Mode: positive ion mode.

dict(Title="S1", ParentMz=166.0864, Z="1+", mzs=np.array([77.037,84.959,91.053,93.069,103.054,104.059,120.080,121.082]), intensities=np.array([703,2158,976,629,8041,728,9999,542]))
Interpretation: C9H11NO2, seen as [M+H]+; assigned to Phenylalanine, NC(Cc1ccccc1)C(=O)O. Class: Carboxylic acids and derivatives. Retention 0.5 min.
Chance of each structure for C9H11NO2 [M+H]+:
  0.92 Phenylalanine, NC(Cc1ccccc1)C(=O)O
  0.08 something else
Fragment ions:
  91.053 C7H7+ benzyl/tropylium
  93.069 C7H9+ (*Cc1ccccc1)
  103.054 C8H7+ (loss of CH5NO2)
  120.080 C8H10N+ phenylalanine immonium

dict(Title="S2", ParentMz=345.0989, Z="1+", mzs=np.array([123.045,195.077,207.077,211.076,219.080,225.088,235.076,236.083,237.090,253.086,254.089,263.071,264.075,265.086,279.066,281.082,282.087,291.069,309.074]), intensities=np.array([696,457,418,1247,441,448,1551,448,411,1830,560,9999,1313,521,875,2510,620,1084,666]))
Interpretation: Likely formula C18H16O7 ([M+H]+, ion C18H17O7+). Retention 2.9 min.
Fragment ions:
  211.076 C14H11O2+
  219.080 C16H11O+
  235.076 C16H11O2+
  237.090 C16H13O2+
  253.086 C16H13O3+ (loss of C2H4O4)
  263.071 C17H11O3+ (loss of CH6O4)
  265.086 C17H13O3+ (loss of CH4O4)
  279.066 C17H11O4+ (loss of CH6O3)
  281.082 C17H13O4+ (loss of CH2O2 + H2O)
  309.074 C18H13O5+ (loss of 2 H2O)

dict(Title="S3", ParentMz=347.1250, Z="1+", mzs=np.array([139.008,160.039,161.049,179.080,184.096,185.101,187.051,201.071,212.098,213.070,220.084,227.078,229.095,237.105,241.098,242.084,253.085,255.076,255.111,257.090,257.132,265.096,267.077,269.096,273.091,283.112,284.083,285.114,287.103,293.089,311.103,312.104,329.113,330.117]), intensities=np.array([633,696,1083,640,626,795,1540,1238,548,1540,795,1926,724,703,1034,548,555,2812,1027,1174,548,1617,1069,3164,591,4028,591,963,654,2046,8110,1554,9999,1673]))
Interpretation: Likely formula C17H18N2O6 ([M+H]+, ion C17H19N2O6+). Retention 3.5 min.
Fragment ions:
  160.039 C9H6NO2+
  184.096 C9H14NO3+
  187.051 C10H7N2O2+
  201.071 C16H9+
  241.098 C14H13N2O2+
  253.085 C16H13O3+ (loss of CH6N2O3)
  255.076 C14H11N2O3+ (loss of C3H8O3)
  265.096 C16H13N2O2+ (loss of CH6O4)
  267.077 C15H11N2O3+ (loss of C2H8O3)
  287.103 C15H15N2O4+ (loss of C2H4O2)
  311.103 C17H15N2O4+ (loss of 2 H2O)
  329.113 C17H17N2O5+ (loss of H2O)

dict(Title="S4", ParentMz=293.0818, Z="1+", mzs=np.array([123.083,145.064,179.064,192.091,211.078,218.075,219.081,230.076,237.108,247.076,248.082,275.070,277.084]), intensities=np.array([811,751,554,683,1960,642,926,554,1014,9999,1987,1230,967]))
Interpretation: Composition C18H13O4+; not identified further. Retention 3.5 min.
Fragment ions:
  145.064 C10H9O+
  219.081 C16H11O+ (loss of C2H2O3)
  247.076 C17H11O2+ (loss of CH2O2)
  275.070 C18H11O3+ (loss of H2O)

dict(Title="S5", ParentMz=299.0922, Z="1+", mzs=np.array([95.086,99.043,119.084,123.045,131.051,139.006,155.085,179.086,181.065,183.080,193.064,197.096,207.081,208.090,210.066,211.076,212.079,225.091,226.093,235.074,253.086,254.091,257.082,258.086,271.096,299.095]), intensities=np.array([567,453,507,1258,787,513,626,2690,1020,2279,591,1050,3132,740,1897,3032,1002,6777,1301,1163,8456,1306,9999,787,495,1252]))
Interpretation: Composition C17H15O5+; not identified further. Retention 3.5 min.
Fragment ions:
  99.043 C5H7O2+
  155.085 C12H11+
  179.086 C14H11+
  181.065 C13H9O+
  183.080 C13H11O+
  193.064 C14H9O+
  197.096 C14H13O+
  207.081 C15H11O+ (loss of C2H4O4)
  211.076 C14H11O2+ (loss of C3H4O3)
  225.091 C15H13O2+ (loss of C2H2O3)
  235.074 C16H11O2+ (loss of CH2O2 + H2O)
  253.086 C16H13O3+ (loss of CH2O2)
  257.082 C15H13O4+ (loss of C2H2O)
  271.096 C16H15O4+ (loss of CO)
  299.095 C17H15O5+ (precursor)

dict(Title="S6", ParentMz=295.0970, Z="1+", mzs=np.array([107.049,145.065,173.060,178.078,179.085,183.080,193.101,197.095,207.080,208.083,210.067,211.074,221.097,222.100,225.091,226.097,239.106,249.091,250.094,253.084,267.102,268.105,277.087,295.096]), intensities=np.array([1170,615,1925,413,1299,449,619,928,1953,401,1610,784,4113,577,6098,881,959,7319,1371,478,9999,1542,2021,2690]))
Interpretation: Composition C18H15O4+; not identified further. Retention 3.7 min.
Fragment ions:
  107.049 C7H7O+
  145.065 C10H9O+
  173.060 C11H9O2+
  179.085 C14H11+
  183.080 C13H11O+
  193.101 C15H13+
  207.080 C15H11O+ (loss of C3H4O3)
  211.074 C14H11O2+ (loss of C4H4O2)
  221.097 C16H13O+ (loss of C2H2O3)
  225.091 C15H13O2+ (loss of C3H2O2)
  239.106 C16H15O2+ (loss of C2O2)
  249.091 C17H13O2+ (loss of CH2O2)
  267.102 C17H15O3+ (loss of CO)
  277.087 C18H13O3+ (loss of H2O)
  295.096 C18H15O4+ (precursor)

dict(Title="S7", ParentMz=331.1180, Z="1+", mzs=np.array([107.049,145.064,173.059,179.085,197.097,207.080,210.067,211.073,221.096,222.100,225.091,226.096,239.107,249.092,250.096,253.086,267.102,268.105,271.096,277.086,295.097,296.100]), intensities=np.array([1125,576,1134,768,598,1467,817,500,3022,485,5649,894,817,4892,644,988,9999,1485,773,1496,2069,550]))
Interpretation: Likely formula C18H18O6 ([M+H]+, ion C18H19O6+). Retention 3.7 min.
Fragment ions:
  107.049 C7H7O+
  145.064 C10H9O+
  173.059 C11H9O2+
  179.085 C14H11+
  197.097 C14H13O+
  207.080 C15H11O+
  221.096 C16H13O+
  225.091 C15H13O2+
  239.107 C16H15O2+ (loss of C2H4O4)
  249.092 C17H13O2+ (loss of CH6O4)
  253.086 C16H13O3+ (loss of C2H6O3)
  267.102 C17H15O3+ (loss of CH2O2 + H2O)
  271.096 C16H15O4+ (loss of C2H4O2)
  277.086 C18H13O3+ (loss of 3 H2O)
  295.097 C18H15O4+ (loss of 2 H2O)

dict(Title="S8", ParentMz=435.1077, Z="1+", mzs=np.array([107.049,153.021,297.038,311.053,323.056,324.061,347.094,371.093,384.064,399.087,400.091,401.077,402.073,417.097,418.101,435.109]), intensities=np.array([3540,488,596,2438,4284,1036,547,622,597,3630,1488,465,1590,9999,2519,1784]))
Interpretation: Likely formula C24H18O8 ([M+H]+, ion C24H19O8+). Retention 4.0 min.
Fragment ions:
  107.049 C7H7O+
  297.038 C16H9O6+
  311.053 C17H11O6+
  323.056 C18H11O6+
  347.094 C21H15O5+ (loss of C3H4O3)
  371.093 C23H15O5+ (loss of CH2O2 + H2O)
  399.087 C24H15O6+ (loss of 2 H2O)
  417.097 C24H17O7+ (loss of H2O)
  435.109 C24H19O8+ (precursor)

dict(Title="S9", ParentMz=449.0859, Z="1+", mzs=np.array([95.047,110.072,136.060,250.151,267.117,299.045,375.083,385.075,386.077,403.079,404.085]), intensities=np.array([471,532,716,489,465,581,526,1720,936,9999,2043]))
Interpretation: Likely formula C24H16O9 ([M+H]+, ion C24H17O9+). Retention 4.1 min.
Chance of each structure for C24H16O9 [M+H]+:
  0.04 CC(C(=O)O)c1c(O)cc2c(c1C(=O)O)C1(OC(=O)c3ccccc31)c1ccc(O)cc1O2
  0.04 11-O-Demethyl-6-deoxypradinone I, Cc1cc2c(c(O)c1C(=O)O)-c1c(cc3c(c1O)C(=O)c1cc(O)cc(O)c1C3=O)CC2O
  0.04 CC(C(=O)O)c1ccc2c(c1C(=O)O)C(=O)OC21c2ccc(O)cc2Oc2cc(O)ccc21
  0.88 something else
Fragment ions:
  403.079 C23H15O7+ (loss of CH2O2)

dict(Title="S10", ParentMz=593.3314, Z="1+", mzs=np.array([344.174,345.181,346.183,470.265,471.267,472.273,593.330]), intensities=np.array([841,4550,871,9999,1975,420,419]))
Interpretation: Likely formula C33H44N4O6 ([M+H]+, ion C33H45N4O6+). Class: Tetrapyrroles and derivatives. Retention 4.2 min.
Chance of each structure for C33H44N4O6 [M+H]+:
  0.49 Urobilinogen, CCC1=C(C)C(Cc2[nH]c(Cc3[nH]c(CC4NC(=O)C(C)=C4CC)c(C)c3CCC(=O)O)c(CCC(=O)O)c2C)NC1=O
  0.03 CCC1=C(C)C(Cc2[nH]c(Cc3[nH]c(CC4NC(=O)C(CC)=C4C)c(C)c3CCC(=O)O)c(CCC(=O)O)c2C)NC1=O
  0.03 CCC=C(C)C(Cc1[nH]c(C=C2N=C(CC3NC(=O)C(C)=C3CC)C(C)=C2CCC(=O)O)c(CCC(=O)O)c1C)NC=O
  0.45 something else
Fragment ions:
  345.181 C19H25N2O4+
  470.265 C26H36N3O5+
  593.330 C33H45N4O6+ (precursor)

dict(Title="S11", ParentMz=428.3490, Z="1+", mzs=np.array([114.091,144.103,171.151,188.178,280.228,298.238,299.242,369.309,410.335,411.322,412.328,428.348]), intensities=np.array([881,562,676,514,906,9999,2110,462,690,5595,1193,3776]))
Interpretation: Likely formula C23H45N3O4 ([M+H]+, ion C23H46N3O4+). Class: Fatty Acyls. Retention 4.3 min.
Chance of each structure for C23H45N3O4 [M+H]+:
  0.20 CC(=O)NCCCCNCCCNC(=O)CCCCCCCCCCCCC(=O)O (in silico)
  0.04 CC(=O)NCCCNCCCCNC(=O)CCCCCCCCCCCCC(=O)O (in silico)
  0.76 something else
Fragment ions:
  114.091 C6H12NO+
  144.103 C7H14NO2+
  171.151 C9H19N2O+
  280.228 C17H30NO2+
  298.238 C17H32NO3+
  369.309 C21H41N2O3+ (loss of C2H5NO)
  410.335 C23H44N3O3+ (loss of H2O)
  411.322 C23H43N2O4+ (loss of NH3)
  428.348 C23H46N3O4+ (precursor)

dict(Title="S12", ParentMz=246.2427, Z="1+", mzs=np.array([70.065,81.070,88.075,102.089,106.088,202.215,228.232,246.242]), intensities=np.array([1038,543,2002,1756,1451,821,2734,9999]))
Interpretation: Composition C14H32NO2+; not identified further. Retention 4.5 min.
Fragment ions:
  81.070 C6H9+
  202.215 C12H28NO+ (loss of C2H4O)
  228.232 C14H30NO+ (loss of H2O)
  246.242 C14H32NO2+ (precursor)

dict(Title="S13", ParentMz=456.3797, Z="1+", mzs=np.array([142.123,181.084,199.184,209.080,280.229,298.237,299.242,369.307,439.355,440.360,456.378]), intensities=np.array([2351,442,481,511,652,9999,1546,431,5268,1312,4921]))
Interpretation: Likely formula C25H49N3O4 ([M+H]+, ion C25H50N3O4+). Class: Fatty Acyls. Retention 4.6 min.
Fragment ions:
  142.123 C8H16NO+
  280.229 C17H30NO2+
  298.237 C17H32NO3+
  439.355 C25H47N2O4+ (loss of NH3)
  456.378 C25H50N3O4+ (precursor)

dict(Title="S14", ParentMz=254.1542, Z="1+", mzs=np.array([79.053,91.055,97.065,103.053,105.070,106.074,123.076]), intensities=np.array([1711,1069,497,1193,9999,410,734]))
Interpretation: Composition C17H20NO+; not identified further. Retention 5.3 min.
Fragment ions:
  79.053 C6H7+
  91.055 C7H7+
  97.065 C6H9O+
  103.053 C8H7+
  105.070 C8H9+

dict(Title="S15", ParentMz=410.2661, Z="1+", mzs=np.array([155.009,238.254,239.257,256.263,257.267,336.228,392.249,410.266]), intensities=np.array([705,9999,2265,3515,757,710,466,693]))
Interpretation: Lipid LPE O-14:1 (C19H40NO6P, [M+H]+); chains and positions are not fixed. Retention 5.9 min.
Fragment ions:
  238.254 C16H32N+
  256.263 C16H34NO+
  336.228 C16H35NO4P+ (loss of C3H6O2)
  410.266 C19H41NO6P+ (precursor)

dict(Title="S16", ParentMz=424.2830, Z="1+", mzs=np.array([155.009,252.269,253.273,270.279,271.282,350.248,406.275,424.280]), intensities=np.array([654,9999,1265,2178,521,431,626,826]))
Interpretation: Level 3: related to LPE O-16:1, with -CH2 (-14.0157 Da). Formula C20H42NO6P, [M+H]+. Most simply one CH2 fewer (demethylated form or lower homolog), position undetermined. The link is tentative. Retention 6.2 min.
Fragment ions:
  155.009 C3H8O5P+
  252.269 C17H34N+
  270.279 C17H36NO+
  350.248 C17H37NO4P+ (loss of C3H6O2)
  406.275 C20H41NO5P+ (loss of H2O)
  424.280 C20H43NO6P+ (precursor)

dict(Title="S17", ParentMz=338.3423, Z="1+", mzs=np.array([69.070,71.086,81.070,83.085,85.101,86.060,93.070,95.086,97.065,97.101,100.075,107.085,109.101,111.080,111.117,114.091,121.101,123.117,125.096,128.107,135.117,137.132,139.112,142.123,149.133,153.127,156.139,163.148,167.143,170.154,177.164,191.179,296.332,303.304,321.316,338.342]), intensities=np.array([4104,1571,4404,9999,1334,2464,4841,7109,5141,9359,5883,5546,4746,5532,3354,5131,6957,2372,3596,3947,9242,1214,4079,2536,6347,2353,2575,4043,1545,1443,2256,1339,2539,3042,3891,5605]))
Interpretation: Composition C22H44NO+; not identified further. Class: Fatty Acyls. Retention 9.1 min.
Fragment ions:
  69.070 C5H9+
  71.086 C5H11+
  81.070 C6H9+
  83.085 C6H11+
  85.101 C6H13+
  86.060 C4H8NO+
  93.070 C7H9+
  95.086 C7H11+
  97.065 C6H9O+
  97.101 C7H13+
  100.075 C5H10NO+
  107.085 C8H11+
  109.101 C8H13+
  111.080 C7H11O+
  111.117 C8H15+
  114.091 C6H12NO+
  121.101 C9H13+
  123.117 C9H15+
  125.096 C8H13O+
  128.107 C7H14NO+
  135.117 C10H15+
  137.132 C10H17+
  139.112 C9H15O+
  142.123 C8H16NO+
  149.133 C11H17+
  153.127 C10H17O+
  156.139 C9H18NO+
  163.148 C12H19+
  167.143 C11H19O+
  170.154 C10H20NO+
  177.164 C13H21+
  296.332 C20H42N+ (loss of C2H2O)
  303.304 C22H39+ (loss of H2O + NH3)
  321.316 C22H41O+ (loss of NH3)
  338.342 C22H44NO+ (precursor)

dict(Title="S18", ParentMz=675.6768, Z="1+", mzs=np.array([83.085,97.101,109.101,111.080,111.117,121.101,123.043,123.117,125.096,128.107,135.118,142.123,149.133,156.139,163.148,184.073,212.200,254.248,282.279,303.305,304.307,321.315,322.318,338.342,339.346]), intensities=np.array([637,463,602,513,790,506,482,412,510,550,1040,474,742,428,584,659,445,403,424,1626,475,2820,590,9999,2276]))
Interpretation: Composition C44H87N2O2+; not identified further. Class: Fatty Acyls. Retention 9.1 min.
Fragment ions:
  83.085 C6H11+
  97.101 C7H13+
  109.101 C8H13+
  111.080 C7H11O+
  111.117 C8H15+
  121.101 C9H13+
  123.117 C9H15+
  125.096 C8H13O+
  128.107 C7H14NO+
  135.118 C10H15+
  142.123 C8H16NO+
  149.133 C11H17+
  156.139 C9H18NO+
  163.148 C12H19+
  212.200 C13H26NO+
  254.248 C16H32NO+
  282.279 C18H36NO+
  303.305 C22H39+
  321.315 C22H41O+
  338.342 C22H44NO+

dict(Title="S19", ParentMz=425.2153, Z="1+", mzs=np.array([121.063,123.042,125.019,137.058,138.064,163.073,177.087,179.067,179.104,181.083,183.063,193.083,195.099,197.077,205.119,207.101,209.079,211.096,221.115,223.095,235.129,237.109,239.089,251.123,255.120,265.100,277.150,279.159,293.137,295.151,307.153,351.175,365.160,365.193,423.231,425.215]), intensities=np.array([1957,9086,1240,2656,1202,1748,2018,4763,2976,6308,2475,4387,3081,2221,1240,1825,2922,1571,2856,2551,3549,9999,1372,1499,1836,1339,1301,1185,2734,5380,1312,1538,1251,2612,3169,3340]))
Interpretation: Likely formula C20H34O8 ([M+Na]+, ion C20H34NaO8+). Retention 10.8 min.
Fragment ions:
  163.073 C8H12NaO2+
  179.104 C9H16NaO2+
  205.119 C11H18NaO2+
  221.115 C11H18NaO3+
  239.089 C10H16NaO5+
  293.137 C14H22NaO5+
  365.160 C17H26NaO7+ (loss of C3H8O)
  365.193 C18H30NaO6+ (loss of C2H4O2)
  425.215 C20H34NaO8+ (precursor)

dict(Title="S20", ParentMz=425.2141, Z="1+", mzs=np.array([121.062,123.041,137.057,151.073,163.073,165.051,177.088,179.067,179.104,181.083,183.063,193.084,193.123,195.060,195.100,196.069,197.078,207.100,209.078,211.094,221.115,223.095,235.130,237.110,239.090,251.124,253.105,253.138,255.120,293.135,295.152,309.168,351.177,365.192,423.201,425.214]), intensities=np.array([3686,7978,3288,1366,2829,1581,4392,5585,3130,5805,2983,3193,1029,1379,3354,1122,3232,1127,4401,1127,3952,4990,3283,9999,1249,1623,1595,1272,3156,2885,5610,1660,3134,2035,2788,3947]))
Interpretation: Likely formula C20H34O8 ([M+Na]+, ion C20H34NaO8+). Retention 11.9 min.
Fragment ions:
  151.073 C7H12NaO2+
  163.073 C8H12NaO2+
  179.104 C9H16NaO2+
  193.123 C12H17O2+
  211.094 C9H16NaO4+
  221.115 C11H18NaO3+
  251.124 C12H20NaO4+
  293.135 C14H22NaO5+
  351.177 C17H28NaO6+ (loss of C3H6O2)
  365.192 C18H30NaO6+ (loss of C2H4O2)
  425.214 C20H34NaO8+ (precursor)

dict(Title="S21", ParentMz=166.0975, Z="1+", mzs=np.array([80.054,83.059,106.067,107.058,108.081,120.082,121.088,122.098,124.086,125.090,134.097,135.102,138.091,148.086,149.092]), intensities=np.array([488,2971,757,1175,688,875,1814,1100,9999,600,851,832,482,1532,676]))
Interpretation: Likely formula C8H11N3O ([M+H]+, ion C8H12N3O+). Retention 12.2 min.
Fragment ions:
  83.059 C4H7N2+ (loss of C4H5NO)
  108.081 C7H10N+ (loss of CH2N2O)
  124.086 C6H10N3+ (loss of C2H2O)
  148.086 C8H10N3+ (loss of H2O)

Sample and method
Organism or sample type: Ceratotherium simum simum
Mass spectrometer: maXis
Preparation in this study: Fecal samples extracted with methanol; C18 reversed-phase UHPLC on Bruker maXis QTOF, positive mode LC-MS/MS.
Extract: methanol
Material: feces
Method: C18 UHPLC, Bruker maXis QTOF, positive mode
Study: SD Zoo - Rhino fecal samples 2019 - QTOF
